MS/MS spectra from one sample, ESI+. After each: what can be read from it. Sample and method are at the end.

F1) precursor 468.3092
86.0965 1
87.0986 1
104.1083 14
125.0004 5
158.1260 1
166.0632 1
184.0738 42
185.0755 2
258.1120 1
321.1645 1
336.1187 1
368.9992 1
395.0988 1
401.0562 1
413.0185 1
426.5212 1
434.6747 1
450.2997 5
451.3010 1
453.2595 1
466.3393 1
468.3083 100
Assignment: Assigned ions: 184.0738 C5H15NO4P+, 125.0004 C2H6O4P+. Lipid: LPC 14:0 (C22H46NO7P, [M+H]+). Branching and the place of the chain on the backbone are not determined. Elutes at 7.5 min.

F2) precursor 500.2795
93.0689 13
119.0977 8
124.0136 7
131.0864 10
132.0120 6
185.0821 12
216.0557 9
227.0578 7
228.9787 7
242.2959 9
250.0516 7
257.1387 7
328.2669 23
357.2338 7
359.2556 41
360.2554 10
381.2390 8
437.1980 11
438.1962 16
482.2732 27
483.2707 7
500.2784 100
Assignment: [M+H]+ of LPE 20:5, C25H42NO7P (rule-based lipid annotation). Double-bond position and branching are not determined. Elutes at 7.6 min.

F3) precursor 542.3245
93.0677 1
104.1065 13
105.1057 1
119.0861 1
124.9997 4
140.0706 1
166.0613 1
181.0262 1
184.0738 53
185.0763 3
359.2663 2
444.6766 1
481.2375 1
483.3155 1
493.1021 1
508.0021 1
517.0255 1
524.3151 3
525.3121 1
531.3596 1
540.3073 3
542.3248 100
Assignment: Fragments are those of a lysophosphatidylcholine. Mass fits LPC 20:5, C28H48NO7P, as [M+H]+. Elutes at 7.7 min.

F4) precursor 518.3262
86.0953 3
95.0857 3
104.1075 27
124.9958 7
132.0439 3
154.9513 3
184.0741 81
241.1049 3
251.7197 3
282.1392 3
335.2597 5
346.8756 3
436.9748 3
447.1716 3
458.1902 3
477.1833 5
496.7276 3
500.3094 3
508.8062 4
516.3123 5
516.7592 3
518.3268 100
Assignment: Level 3: LPC 18:3 | C26H48NO7P | [M+H]+. Elutes at 7.7 min.

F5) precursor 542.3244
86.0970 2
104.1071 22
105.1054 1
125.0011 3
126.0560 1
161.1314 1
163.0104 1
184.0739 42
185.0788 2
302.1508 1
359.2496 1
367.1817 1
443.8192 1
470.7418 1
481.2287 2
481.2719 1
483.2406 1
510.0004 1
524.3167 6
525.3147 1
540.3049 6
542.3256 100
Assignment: Main product ions: 524.3167 C28H47NO6P+, 184.0739 C5H15NO4P+, 104.1071 C5H14NO+, 86.0970 C5H12N+. Level 3: LPC 20:5 | C28H48NO7P | [M+H]+. Elutes at 7.7 min.

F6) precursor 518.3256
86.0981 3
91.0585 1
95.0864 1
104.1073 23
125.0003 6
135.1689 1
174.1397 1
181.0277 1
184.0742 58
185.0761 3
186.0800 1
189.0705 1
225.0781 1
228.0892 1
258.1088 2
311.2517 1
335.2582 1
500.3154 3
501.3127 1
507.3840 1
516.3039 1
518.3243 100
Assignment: [M+H]+ of LPC 18:3, C26H48NO7P (rule-based lipid annotation). Elutes at 7.7 min.

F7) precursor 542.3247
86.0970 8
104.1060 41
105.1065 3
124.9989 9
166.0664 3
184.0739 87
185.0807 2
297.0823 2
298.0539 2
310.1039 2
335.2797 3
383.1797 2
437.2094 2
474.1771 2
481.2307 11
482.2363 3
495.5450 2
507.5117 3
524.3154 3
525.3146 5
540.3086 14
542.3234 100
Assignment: Assigned ions: 184.0739 C5H15NO4P+, 86.0970 C5H12N+. Level 3: LPC 20:5 | C28H48NO7P | [M+H]+. The chain is known only by its carbons and double bonds. Elutes at 7.7 min.

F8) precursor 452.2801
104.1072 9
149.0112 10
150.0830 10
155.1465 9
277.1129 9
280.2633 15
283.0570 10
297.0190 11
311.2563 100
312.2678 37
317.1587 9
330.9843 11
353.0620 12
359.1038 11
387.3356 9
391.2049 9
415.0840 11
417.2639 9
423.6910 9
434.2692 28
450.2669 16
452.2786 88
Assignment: lysophosphatidylethanolamine; LPE 16:1; C21H42NO7P; [M+H]+. Elutes at 7.7 min.

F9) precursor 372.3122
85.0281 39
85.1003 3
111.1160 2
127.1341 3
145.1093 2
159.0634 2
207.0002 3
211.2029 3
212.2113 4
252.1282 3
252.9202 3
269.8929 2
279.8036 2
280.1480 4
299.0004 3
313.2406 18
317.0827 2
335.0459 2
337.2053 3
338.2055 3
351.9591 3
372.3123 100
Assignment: Composition C21H42NO4+; not identified further. Elutes at 7.9 min.

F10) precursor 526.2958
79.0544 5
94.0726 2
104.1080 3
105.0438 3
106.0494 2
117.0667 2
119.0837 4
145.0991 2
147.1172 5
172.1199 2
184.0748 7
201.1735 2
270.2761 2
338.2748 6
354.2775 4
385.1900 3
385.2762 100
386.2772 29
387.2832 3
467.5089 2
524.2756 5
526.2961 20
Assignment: Main product ions: 147.1172 C11H15+, 79.0544 C6H7+. Composition C27H45NO7P+; not identified further. Elutes at 7.9 min.

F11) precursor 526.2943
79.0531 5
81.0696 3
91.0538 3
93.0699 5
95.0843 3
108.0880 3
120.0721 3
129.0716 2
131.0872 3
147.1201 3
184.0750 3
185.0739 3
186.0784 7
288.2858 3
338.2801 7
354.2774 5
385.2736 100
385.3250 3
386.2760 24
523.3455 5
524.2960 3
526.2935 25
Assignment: Level 3: LPE 22:6 | C27H44NO7P | [M+H]+. Double-bond position and branching are not determined. Elutes at 7.9 min.

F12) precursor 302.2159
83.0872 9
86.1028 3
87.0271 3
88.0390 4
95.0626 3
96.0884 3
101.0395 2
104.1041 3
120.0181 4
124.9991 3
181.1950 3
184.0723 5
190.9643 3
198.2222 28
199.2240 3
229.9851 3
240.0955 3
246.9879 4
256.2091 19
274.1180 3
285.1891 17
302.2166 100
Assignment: Peaks explained: 256.2091 C15H30NS+, 198.2222 C13H28N+. Composition C16H32NO2S+; not identified further. Elutes at 7.9 min.

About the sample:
Organism or sample type: Mus musculus
Instrument: maXis
Preparation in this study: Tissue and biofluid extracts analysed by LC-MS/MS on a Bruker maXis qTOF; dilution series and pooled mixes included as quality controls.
Treatment: saline, Streptococcus
Material: fetal liver
Title: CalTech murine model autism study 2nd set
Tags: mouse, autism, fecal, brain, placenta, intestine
